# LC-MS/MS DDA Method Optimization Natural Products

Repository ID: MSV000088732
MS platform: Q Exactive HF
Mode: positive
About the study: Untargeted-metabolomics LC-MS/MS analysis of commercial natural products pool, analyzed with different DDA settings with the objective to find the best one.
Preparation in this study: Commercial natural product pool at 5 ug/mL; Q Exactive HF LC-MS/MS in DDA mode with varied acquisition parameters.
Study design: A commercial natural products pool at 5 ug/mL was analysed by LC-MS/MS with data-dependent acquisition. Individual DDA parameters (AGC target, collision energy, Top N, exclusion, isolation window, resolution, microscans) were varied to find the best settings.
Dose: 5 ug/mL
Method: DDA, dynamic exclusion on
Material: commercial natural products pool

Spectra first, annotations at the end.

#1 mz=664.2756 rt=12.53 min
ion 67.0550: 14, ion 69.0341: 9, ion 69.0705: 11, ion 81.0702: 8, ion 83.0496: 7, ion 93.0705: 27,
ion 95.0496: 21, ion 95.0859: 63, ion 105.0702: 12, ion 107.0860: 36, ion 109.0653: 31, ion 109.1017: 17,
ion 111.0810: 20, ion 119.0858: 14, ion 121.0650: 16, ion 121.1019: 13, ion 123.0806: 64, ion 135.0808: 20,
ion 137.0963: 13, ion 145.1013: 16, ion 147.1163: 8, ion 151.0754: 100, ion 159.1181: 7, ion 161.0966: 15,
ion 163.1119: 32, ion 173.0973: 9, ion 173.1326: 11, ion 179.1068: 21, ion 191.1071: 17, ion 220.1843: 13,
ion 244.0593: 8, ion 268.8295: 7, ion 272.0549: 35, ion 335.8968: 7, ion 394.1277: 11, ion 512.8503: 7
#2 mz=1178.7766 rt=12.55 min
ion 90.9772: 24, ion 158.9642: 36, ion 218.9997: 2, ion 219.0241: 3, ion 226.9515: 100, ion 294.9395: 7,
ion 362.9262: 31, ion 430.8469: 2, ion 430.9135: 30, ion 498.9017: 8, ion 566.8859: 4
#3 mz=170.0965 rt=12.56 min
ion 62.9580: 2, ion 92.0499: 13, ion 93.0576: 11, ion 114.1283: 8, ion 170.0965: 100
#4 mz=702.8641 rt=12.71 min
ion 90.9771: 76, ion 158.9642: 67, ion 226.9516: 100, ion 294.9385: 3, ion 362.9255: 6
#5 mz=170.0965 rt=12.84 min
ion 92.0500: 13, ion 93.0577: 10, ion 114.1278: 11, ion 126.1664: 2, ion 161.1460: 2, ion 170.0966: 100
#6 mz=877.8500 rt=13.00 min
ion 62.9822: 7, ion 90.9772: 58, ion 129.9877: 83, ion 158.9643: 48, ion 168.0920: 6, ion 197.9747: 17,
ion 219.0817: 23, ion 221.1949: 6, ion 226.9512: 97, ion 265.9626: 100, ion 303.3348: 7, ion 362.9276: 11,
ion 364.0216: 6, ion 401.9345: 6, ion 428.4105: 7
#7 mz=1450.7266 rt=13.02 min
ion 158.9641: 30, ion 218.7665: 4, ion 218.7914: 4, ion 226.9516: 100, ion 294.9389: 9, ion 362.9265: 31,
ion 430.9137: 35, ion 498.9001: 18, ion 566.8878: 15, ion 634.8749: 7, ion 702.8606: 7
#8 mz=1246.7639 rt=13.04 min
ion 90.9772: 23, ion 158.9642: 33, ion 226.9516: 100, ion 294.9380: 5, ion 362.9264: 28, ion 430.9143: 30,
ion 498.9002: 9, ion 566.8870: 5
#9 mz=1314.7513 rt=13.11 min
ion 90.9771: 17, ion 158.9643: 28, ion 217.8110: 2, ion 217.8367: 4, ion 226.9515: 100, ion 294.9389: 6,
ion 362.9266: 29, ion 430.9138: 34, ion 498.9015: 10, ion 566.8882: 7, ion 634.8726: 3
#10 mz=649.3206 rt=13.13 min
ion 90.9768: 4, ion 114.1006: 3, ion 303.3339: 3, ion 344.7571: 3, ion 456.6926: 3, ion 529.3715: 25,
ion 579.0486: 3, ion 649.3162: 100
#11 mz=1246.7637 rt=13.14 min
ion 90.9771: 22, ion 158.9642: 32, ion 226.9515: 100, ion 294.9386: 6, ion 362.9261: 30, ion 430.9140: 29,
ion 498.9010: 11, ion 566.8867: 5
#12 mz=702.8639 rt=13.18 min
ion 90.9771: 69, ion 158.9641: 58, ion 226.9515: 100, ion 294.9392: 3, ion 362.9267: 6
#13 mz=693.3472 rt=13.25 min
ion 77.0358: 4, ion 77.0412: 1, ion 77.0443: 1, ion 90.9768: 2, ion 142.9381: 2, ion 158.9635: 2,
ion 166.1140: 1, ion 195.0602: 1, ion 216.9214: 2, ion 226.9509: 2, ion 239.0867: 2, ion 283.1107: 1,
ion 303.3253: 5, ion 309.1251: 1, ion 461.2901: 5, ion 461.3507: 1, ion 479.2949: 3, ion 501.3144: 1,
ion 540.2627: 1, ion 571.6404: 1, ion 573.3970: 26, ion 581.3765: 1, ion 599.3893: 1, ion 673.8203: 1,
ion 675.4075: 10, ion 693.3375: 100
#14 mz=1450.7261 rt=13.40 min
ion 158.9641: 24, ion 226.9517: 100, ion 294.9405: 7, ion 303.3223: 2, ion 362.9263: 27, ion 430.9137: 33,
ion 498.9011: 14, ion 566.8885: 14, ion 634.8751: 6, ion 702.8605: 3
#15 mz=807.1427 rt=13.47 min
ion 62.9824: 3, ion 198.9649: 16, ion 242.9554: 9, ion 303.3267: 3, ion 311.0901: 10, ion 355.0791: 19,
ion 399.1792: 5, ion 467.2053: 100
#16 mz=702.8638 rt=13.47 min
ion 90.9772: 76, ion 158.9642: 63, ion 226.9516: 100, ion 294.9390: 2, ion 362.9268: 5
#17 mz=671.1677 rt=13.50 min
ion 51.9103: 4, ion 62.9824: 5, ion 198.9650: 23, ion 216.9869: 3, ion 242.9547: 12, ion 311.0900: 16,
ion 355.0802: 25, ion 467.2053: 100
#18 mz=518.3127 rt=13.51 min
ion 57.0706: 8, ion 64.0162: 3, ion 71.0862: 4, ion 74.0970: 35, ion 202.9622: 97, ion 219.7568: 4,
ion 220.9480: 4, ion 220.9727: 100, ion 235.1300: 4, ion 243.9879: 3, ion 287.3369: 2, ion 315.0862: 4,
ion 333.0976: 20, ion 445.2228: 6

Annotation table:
1 (664.2756): Ion formula C36H42NO11+; adduct and structure open. Estimated probability 0.93.
2 (1178.7766): Unassigned.
3 (170.0965): Ion formula C12H12N+; adduct and structure open. Likely class: Benzene and substituted derivatives. Estimated probability 1.00.
4 (702.8641): No annotation.
5 (170.0965): Ion formula C12H12N+; adduct and structure open. Likely class: Benzene and substituted derivatives.
6 (877.8500): No confident match or formula.
7 (1450.7266): No confident match or formula.
8 (1246.7639): No annotation.
9 (1314.7513): No annotation.
10 (649.3206): No annotation.
11 (1246.7637): No annotation.
12 (702.8639): No annotation.
13 (693.3472): No confident match or formula.
14 (1450.7261): Unknown.
15 (807.1427): No annotation.
16 (702.8638): No confident match or formula.
17 (671.1677): Not annotated.
18 (518.3127): No confident match or formula.
